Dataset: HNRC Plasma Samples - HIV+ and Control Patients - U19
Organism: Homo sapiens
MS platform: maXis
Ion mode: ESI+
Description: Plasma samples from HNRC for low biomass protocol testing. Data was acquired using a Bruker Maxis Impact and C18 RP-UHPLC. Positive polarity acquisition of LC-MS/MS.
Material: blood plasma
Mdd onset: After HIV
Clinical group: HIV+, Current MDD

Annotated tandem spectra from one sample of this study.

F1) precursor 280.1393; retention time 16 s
216.123   100 C10H18NO4+ (loss of CH2O2 + H2O)
244.118   37 C11H18NO5+ (loss of 2 H2O)
198.113   33 C10H16NO3+ (loss of CH6O4)
262.129   21 C11H20NO6+ (loss of H2O)
161.069   14
84.081   11 C5H10N+
217.126   10
114.091   10 C6H12NO+
130.087   9 C6H12NO2+
112.040   9
154.086   8 C8H12NO2+
87.032   8
143.058   8
150.092   8 C9H12NO+
127.039   6
102.092   6 C5H12NO+
180.102   6
156.102   6 C8H14NO2+
Best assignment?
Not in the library, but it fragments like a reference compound (CC(C)(C)C(N)C(=O)OCC(=O)C(O)C(O)C(O)CO) offset by -14.0157 = -CH2. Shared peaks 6, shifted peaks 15. Likely C11H21NO7, observed as [M+H]+. Treat the relationship as a lead only.

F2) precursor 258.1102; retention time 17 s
130.050   100 C5H8NO3+
84.045   57 C4H6NO+
125.000   34 C2H6O4P+
184.072   18
104.107   16 C5H14NO+
86.097   9 C5H12N+
169.035   9
131.053   8
140.001   6
98.985   4
166.063   4
186.006   4
130.087   4
110.073   3
158.012   3
What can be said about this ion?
Ion formula C8H21NO6P+; adduct and structure open. Class: Glycerophospholipids. Estimated probability 0.96.

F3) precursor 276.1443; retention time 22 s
230.139   100 C11H20NO4+ (loss of CH2O2)
212.128   45 C11H18NO3+ (loss of CH2O2 + H2O)
161.068   22
112.039   22 C5H6NO2+
88.039   14 C3H6NO2+
258.132   13
128.108   13 C7H14NO+
143.057   11
231.143   11
86.097   10 C5H12N+
87.033   10
127.040   9 C6H7O3+
210.113   9 C11H16NO3+ (loss of CH6O3)
85.029   9 C4H5O2+
97.028   7 C5H5O2+
276.144   7 C12H22NO6+ precursor
86.063   7
138.056   7 C7H8NO2+
Which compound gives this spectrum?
Ion formula C12H22NO6+; adduct and structure open. Estimated probability 1.00.

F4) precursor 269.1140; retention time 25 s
136.076   100 C8H10NO+ tyrosine immonium
165.055   55 C9H9O3+ (piece *C(Cc1ccc(O)cc1)C(=O)O)
123.045   29 C7H7O2+
182.081   24 C9H12NO3+ (piece *NC(Cc1ccc(O)cc1)C(=O)O)
147.043   18
119.051   15
137.082   11
110.070   8
91.055   6 C7H7+ benzyl/tropylium
160.078   6
121.067   4
223.107   4 C11H15N2O3+ (loss of CH2O2)
133.066   4
135.068   4
124.050   4
175.121   3
Which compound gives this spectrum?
[M+H]+, C12H16N2O5, NC(CO)C(=O)NC(Cc1ccc(O)cc1)C(=O)O, Ser-Tyr [level 2]. Class: Carboxylic acids and derivatives.

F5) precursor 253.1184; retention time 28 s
120.081   100 C8H10N+
195.112   30 C10H15N2O2+ (loss of C2H2O2)
167.117   11
110.074   10
99.003   9
103.054   8 C8H7+
121.085   8
125.072   7
167.061   6 C11H7N2+ (loss of CH10O4)
125.024   5 C6H5O3+
136.076   5 C8H10NO+
92.994   5
153.072   4
Which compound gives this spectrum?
C12H17N2O4+; most likely C12H16N2O4 as [M+H]+. No structure assigned. Class: Carboxylic acids and derivatives. Estimated probability 0.93.

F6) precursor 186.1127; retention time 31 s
168.102   100 C9H14NO2+ (loss of H2O)
150.092   90 C9H12NO+ (loss of 2 H2O)
108.081   62 C7H10N+ (loss of C2H6O3)
122.097   50 C8H12N+ (loss of CH2O2 + H2O)
105.070   40 C8H9+ (loss of CH7NO3)
94.065   29 C6H8N+ (loss of C3H8O3)
186.112   28 C9H16NO3+ precursor
109.065   24 C7H9O+ (loss of C2H7NO2)
95.086   21 C7H11+ (loss of C2H5NO3)
79.055   18 C6H7+
91.054   16 C7H7+ (loss of C2H9NO3)
123.080   14 C8H11O+ (loss of CH5NO2)
111.081   13 C7H11O+ (loss of C2H5NO2)
132.080   12 C9H10N+ (loss of 3 H2O)
81.070   12 C6H9+
121.066   12 C8H9O+ (loss of CH7NO2)
169.105   12
80.051   12
Best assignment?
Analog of 2-(4-Hydroxy-3-morpholinyl)-2-cyclohexen-1-one (O=C1CCC=CC1C1COCCN1O); mass difference -12.0000, -C. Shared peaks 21, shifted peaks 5. Formula C9H15NO3, [M+H]+. The link is tentative.

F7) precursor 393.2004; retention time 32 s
208.094   100 C9H15NNaO3+
209.099   11
226.105   11 C9H17NNaO4+
Identity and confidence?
Ion formula C18H30N2NaO6+; adduct and structure open. Estimated probability 0.92.

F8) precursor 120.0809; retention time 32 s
103.054   100 C8H7+ (loss of NH3)
91.054   53 C7H7+ (loss of CH3N)
77.039   40 C6H5+ (loss of C2H5N)
105.044   18
118.065   16
120.080   14 C8H10N+ precursor
95.050   14
104.057   13
102.047   11 C8H6+•
92.057   9
80.051   4
78.045   3
Best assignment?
Ion formula C8H10N+; adduct and structure open. Estimated probability 1.00.

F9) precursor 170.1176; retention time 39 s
170.118   100 C9H16NO2+ precursor
93.070   13 C7H9+ (loss of C2H7NO2)
91.054   8 C7H7+ (loss of C2H9NO2)
95.013   8
152.107   5 C9H14NO+ (loss of H2O)
107.086   4 C8H11+ (loss of CH5NO2)
110.097   4 C7H12N+ (loss of C2H4O2)
96.045   3 C5H6NO+ (loss of C4H10O)
79.055   3 C6H7+ (loss of C3H9NO2)
109.101   2 C8H13+ (loss of CH3NO2)
135.081   2 C9H11O+ (loss of H2O + NH3)
110.059   2
81.070   2 C6H9+ (loss of C3H7NO2)
111.079   2
117.070   2 C9H9+ (loss of 2 H2O + NH3)
67.055   1 C5H7+
77.039   1 C6H5+ (loss of C3H11NO2)
94.073   1
Best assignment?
Ion formula C9H16NO2+; adduct and structure open. Estimated probability 1.00.

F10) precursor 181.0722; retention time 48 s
138.066   100 C6H8N3O+ (loss of HNCO)
181.071   59 C7H9N4O2+ precursor
110.071   39 C5H8N3+ (loss of C2HNO2)
163.062   24 C7H7N4O+ (loss of H2O)
123.043   18 C5H5N3O+•
83.061   16 C4H7N2+ (loss of C3H2N2O2)
122.059   15 C5H6N4+•
108.055   14 C5H6N3+ (loss of C2H3NO2)
135.066   11 C6H7N4+ (loss of CH2O2)
137.084   11
113.034   10 C4H5N2O2+ (loss of C3H4N2)
139.069   7
164.064   5
67.029   4 C3H3N2+
69.044   3 C3H5N2+
109.042   3
Which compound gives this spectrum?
[M+H]+ of Theobromine (C7H8N4O2); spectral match. Cn1cnc2c1c(=O)[nH]c(=O)n2C

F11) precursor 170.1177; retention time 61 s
170.118   100 C9H16NO2+ precursor
93.070   75 C7H9+ (loss of C2H7NO2)
91.055   44 C7H7+ (loss of C2H9NO2)
107.086   24 C8H11+ (loss of CH5NO2)
110.097   23 C7H12N+ (loss of C2H4O2)
135.081   22 C9H11O+ (loss of H2O + NH3)
109.101   18 C8H13+ (loss of CH3NO2)
79.055   13 C6H7+ (loss of C3H9NO2)
152.107   10 C9H14NO+ (loss of H2O)
77.039   10 C6H5+ (loss of C3H11NO2)
81.071   8 C6H9+ (loss of C3H7NO2)
95.086   8 C7H11+ (loss of C2H5NO2)
67.055   7 C5H7+
94.074   7
105.070   4 C8H9+ (loss of CH7NO2)
92.059   4
95.049   4 C6H7O+ (loss of C3H9NO)
105.044   3
Identity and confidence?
C9H16NO2+; most likely C9H15NO2 as [M+H]+. No structure assigned. Estimated probability 0.97.

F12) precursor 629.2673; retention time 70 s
296.151   100
324.145   86
629.268   86 C28H37N8O9+ precursor
110.071   66 C5H8N3+
159.092   31 C10H11N2+
306.122   27
325.150   27
316.129   26 C16H18N3O4+
297.153   22
165.077   18
453.185   16 C17H25N8O7+
435.178   12
288.132   11 C12H20N2O6+•
169.077   11 C11H9N2+
475.186   10
307.121   10
251.129   9
611.268   9
What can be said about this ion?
C28H37N8O9+; most likely C28H36N8O9 as [M+H]+. No structure assigned. Class: Polypeptides. Estimated probability 0.96.
Ranked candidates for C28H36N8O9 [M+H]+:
CC(NC(=O)C(CO)NC(=O)C(CCC(=O)O)NC(=O)C(Cc1c[nH]c2ccccc12)NC(=O)C(N)Cc1cnc[nH]1)C(=O)O (in silico) 22%
other 78%

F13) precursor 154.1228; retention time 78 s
154.122   100 C9H16NO+ precursor
95.086   95 C7H11+ (loss of C2H5NO)
136.113   82 C9H14N+ (loss of H2O)
91.054   76 C7H7+ (loss of C2H9NO)
93.070   68 C7H9+ (loss of C2H7NO)
137.097   60 C9H13O+ (loss of NH3)
119.086   48 C9H11+ (loss of H2O + NH3)
67.055   37
109.101   32 C8H13+ (loss of CH3NO)
110.097   26 C7H12N+ (loss of C2H4O)
81.070   23 C6H9+ (loss of C3H7NO)
80.052   16
136.040   15
77.038   13 C6H5+ (loss of C3H11NO)
96.091   13
92.058   12
79.054   12 C6H7+ (loss of C3H9NO)
138.099   11
Best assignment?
Ion formula C9H16NO+; adduct and structure open. Estimated probability 1.00.

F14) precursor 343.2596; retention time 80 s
172.133   100 C9H18NO2+
154.123   71 C9H16NO+
137.096   19 C9H13O+
173.136   13
155.125   8
119.086   3
Identity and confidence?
Ion formula C18H35N2O4+; adduct and structure open. Class: Carboxylic acids and derivatives. Estimated probability 1.00.

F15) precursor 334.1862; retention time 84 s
166.123   100 C10H16NO+
316.175   95 C15H26NO6+ (loss of H2O)
262.144   51 C15H20NO3+ (loss of H8O4)
154.123   32 C9H16NO+
196.133   30 C11H18NO2+
298.164   19 C15H24NO5+ (loss of 2 H2O)
317.178   18
280.155   18 C15H22NO4+ (loss of 3 H2O)
334.185   14 C15H28NO7+ precursor
138.127   10 C9H16N+
95.086   10 C7H11+
263.147   9
137.097   9 C9H13O+
250.144   8 C14H20NO3+ (loss of CH8O4)
97.028   7 C5H5O2+
167.125   7
109.028   5 C6H5O2+
172.134   5 C9H18NO2+
What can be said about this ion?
C15H28NO7+; most likely C15H27NO7 as [M+H]+. No structure assigned. Estimated probability 0.91.

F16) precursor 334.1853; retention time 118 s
316.176   100 C15H26NO6+ (loss of H2O)
166.124   88 C10H16NO+
154.123   42 C9H16NO+
262.143   33 C15H20NO3+ (loss of H8O4)
196.133   24 C11H18NO2+
298.164   23
317.178   21
167.127   14
280.153   13
95.085   13 C7H11+
137.096   12 C9H13O+
334.189   11 C15H28NO7+ precursor
250.144   10 C14H20NO3+ (loss of CH8O4)
263.147   9
97.030   8
119.084   8
131.002   8
232.133   7 C14H18NO2+
Annotation?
C15H28NO7+; most likely C15H27NO7 as [M+H]+. No structure assigned. Estimated probability 0.91.

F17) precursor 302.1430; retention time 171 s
228.069   100 C10H14NO3S+ (loss of C4H10O)
229.072   13
132.057   9
164.070   7 C9H10NO2+
230.062   7
148.076   4
149.085   4
150.087   3
108.056   3
Which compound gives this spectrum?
C14H24NO4S+; most likely C14H23NO4S as [M+H]+. No structure assigned. Estimated probability 1.00.
Ranked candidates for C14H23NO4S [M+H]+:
Sulfonterol, CC(C)(C)NCC(O)c1ccc(O)c(CS(C)(=O)=O)c1 41%
CC(NC(C)(C)C)C(O)c1ccc(O)c(S(C)(=O)=O)c1 (in silico) 9%
other 50%

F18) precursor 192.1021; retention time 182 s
192.102   100 C11H14NO2+ precursor
150.092   46 C9H12NO+ (loss of C2H2O)
134.060   30 C8H8NO+ (loss of C3H6O)
108.081   22 C7H10N+ (loss of C4H4O2)
181.073   13
122.060   10 C7H8NO+ (loss of C4H6O)
164.069   8
149.084   8 C9H11NO+•
106.065   6 C7H8N+ (loss of C4H6O2)
138.067   5 C8H10O2+•
107.050   5 C7H7O+ (loss of C4H7NO)
174.087   4
107.073   4
151.097   3
135.044   3 C8H7O2+ (loss of C3H7N)
132.080   3 C9H10N+ (loss of C2H4O2)
165.076   2
139.061   2
What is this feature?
Ion formula C11H14NO2+; adduct and structure open. Class: Pyridines and derivatives. Estimated probability 1.00.

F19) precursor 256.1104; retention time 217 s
167.050   100 C9H10ClN+•
238.100   99 C13H17ClNO+ (loss of H2O)
139.031   96 C8H8Cl+
131.073   87 C9H9N+•
166.042   44 C9H9ClN+ (loss of C4H10O2)
169.047   29
132.080   26
141.028   24
240.095   21
167.026   21 C9H8ClO+ (loss of C4H11NO)
130.066   20 C9H8N+
184.052   18 C9H11ClNO+ (loss of C4H8O)
103.056   18
168.042   15
239.103   14
182.036   12 C9H9ClNO+ (loss of C4H10O)
131.002   8
147.068   7
Identity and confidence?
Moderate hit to Radafaxine, C1(C)NC(C)(C)COC1(O)c1cccc(Cl)c1; C13H18ClNO2 as [M+H]+. The formula is firmer than the structure.

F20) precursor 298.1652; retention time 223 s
166.123   100 C10H16NO+
262.144   95 C15H20NO3+ (loss of 2 H2O)
154.123   27 C9H16NO+
138.128   13 C9H16N+
263.149   12
167.126   10
280.155   10 C15H22NO4+ (loss of H2O)
250.144   8 C14H20NO3+ (loss of CH4O2)
97.029   7 C5H5O2+
109.029   7 C6H5O2+
178.122   7 C11H16NO+
137.097   6
234.150   5 C14H20NO2+ (loss of CH2O2 + H2O)
109.102   5 C8H13+
298.165   4 C15H24NO5+ precursor
216.137   4
119.085   3
95.086   3
Annotation?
Ion formula C15H24NO5+; adduct and structure open. Estimated probability 0.95.

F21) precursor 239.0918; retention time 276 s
193.086   100 C11H13O3+ (loss of CH2O2)
179.070   91 C10H11O3+ (loss of C2H4O2)
165.055   46 C9H9O3+ (loss of C3H6O2)
147.080   20 C10H11O+ (loss of C2H4O4)
175.077   16 C11H11O2+ (loss of CH2O2 + H2O)
178.063   15 C10H10O3+•
133.065   12 C9H9O+
147.044   12 C9H7O2+ (loss of C3H8O3)
105.070   12 C8H9+
119.086   11 C9H11+
91.054   10 C7H7+
194.089   10
148.086   10
119.050   8 C8H7O+
161.060   8 C10H9O2+ (loss of C2H6O3)
149.096   8 C10H13O+ (loss of C2H2O4)
166.059   7
180.075   7
What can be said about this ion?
C12H15O5+; most likely C12H14O5 as [M+H]+. No structure assigned. Estimated probability 0.78.
Ranked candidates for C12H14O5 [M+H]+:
3-carboxy-4-methyl-5-propylene-2-furanpropanoic acid, CC=Cc1oc(CCC(=O)O)c(C(=O)O)c1C 36%
3,4-dimethyl-5-carboxyethyl-2-furanacrylic acid, Cc1c(C=CC(=O)O)oc(CCC(=O)O)c1C 5%
other 59%

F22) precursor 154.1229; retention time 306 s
154.122   100 C9H16NO+ precursor
95.086   44 C7H11+ (loss of C2H5NO)
93.070   6 C7H9+ (loss of C2H7NO)
74.933   6
67.055   5 C5H7+ (loss of C4H9NO)
141.072   5
96.088   5
What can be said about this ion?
Ion formula C9H16NO+; adduct and structure open. Estimated probability 1.00.

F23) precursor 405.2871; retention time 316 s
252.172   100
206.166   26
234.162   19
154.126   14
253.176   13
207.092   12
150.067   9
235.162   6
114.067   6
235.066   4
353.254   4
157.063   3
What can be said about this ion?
No annotation.

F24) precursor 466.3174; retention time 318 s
412.284   100 C26H38NO3+ (loss of 3 H2O)
337.253   92 C24H33O+
258.049   60
413.287   47
319.244   38
209.132   33
227.144   33 C16H19O+
383.111   28
158.081   26 C7H12NO3+
213.164   26 C16H21+
199.149   26 C15H19+
338.257   25
159.116   19
211.148   19 C16H19+
227.180   18 C17H23+
320.247   15
255.209   15
145.101   14 C11H13+
Annotation?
Ion formula C26H44NO6+; adduct and structure open. Class: Steroids and steroid derivatives. Estimated probability 1.00.

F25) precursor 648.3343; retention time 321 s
472.303   100 C26H43NNaO5+
473.309   28
648.334   25 C32H51NNaO11+ precursor
454.296   4
Best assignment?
C32H51NNaO11+; most likely C32H51NO11 as [M+Na]+. No structure assigned. Estimated probability 0.97.
Ranked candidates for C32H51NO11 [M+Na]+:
Glycochenodeoxycholic acid 3-glucuronide, CC(CCC(=O)NCC(=O)O)C1CCC2C3C(O)CC4CC(OC5OC(C(=O)O)C(O)C(O)C5O)CCC4(C)C3CCC12C 14%
CC(CCC(=O)NCC(=O)O)C1CCC2C3CCC4CC(OC5OC(C(=O)O)C(O)C(O)C5O)CCC4(C)C3CC(O)C12C (in silico) 10%
other 76%

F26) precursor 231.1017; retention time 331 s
185.096   100 C13H13O+ (loss of CH2O2)
170.073   71 C12H10O+•
154.078   26 C12H10+•
153.070   24 C12H9+ (loss of C2H6O3)
155.085   16 C12H11+ (loss of C2H4O3)
158.073   13 C11H10O+•
186.100   12
169.065   11 C12H9O+ (loss of C2H6O2)
171.077   9
142.078   9
152.062   7
115.055   5 C9H7+
141.070   5 C11H9+ (loss of C3H6O3)
129.070   4 C10H9+
128.063   3
Annotation?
C14H15O3+; most likely C14H14O3 as [M+H]+. No structure assigned. Class: Naphthalenes. Estimated probability 0.97.

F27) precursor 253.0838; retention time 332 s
185.096   100 C13H13O+ (loss of CHNaO2)
170.073   51 C12H10O+•
186.100   50
158.072   43 C11H10O+•
154.076   38
171.077   34
153.071   30
159.076   26
115.055   20 C9H7+
128.063   15 C10H8+•
155.087   13 C12H11+ (loss of C2H3NaO3)
149.134   13
156.090   11
139.077   10 C8H11O2+
109.103   9
151.149   9
152.060   9
141.070   9 C11H9+
Which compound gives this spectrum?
C14H14NaO3+; most likely C14H14O3 as [M+Na]+. No structure assigned. Class: Naphthalenes. Estimated probability 0.97.

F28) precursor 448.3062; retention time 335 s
309.258   100 C23H33+
355.263   49 C24H35O2+ (loss of C2H7NO3)
145.101   40 C11H13+
337.253   27 C24H33O+
310.261   26
199.149   17 C15H19+
149.133   16 C11H17+
201.164   13 C15H21+
319.241   12
215.179   11 C16H23+
147.117   11 C11H15+
356.267   11
213.164   10 C16H21+
227.180   10 C17H23+
448.307   8 C26H42NO5+ precursor
159.118   8 C12H15+
245.155   8 C16H21O2+
373.274   7 C24H37O3+ (loss of C2H5NO2)
What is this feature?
Ion formula C26H42NO5+; adduct and structure open. Class: Steroids and steroid derivatives. Estimated probability 1.00.

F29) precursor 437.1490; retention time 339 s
207.092   100 C14H11N2+
180.081   35 C13H10N+
190.065   27 C14H8N+
235.098   27 C14H11N4+ (piece *Cc1ccc(-c2ccccc2-c2nn[nH]n2)cc1)
206.084   19 C14H10N2+•
208.095   16
178.078   11 C14H10+•
191.071   8
192.069   8
153.070   8 C12H9+
181.083   5
203.058   5 C8H12ClN2O2+ (piece *n1c(CCCC)nc(Cl)c1C(=O)O)
205.075   4
179.082   3
Identity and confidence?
Neutral formula C22H21ClN6O2 ([M+H]+); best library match Losartan carboxylic acid, SMILES CCCCc1nc(Cl)c(C(=O)O)n1Cc1ccc(-c2ccccc2-c2nn[nH]n2)cc1. Regioisomers cannot be ruled out by MS2. Compound class: Benzene and substituted derivatives.
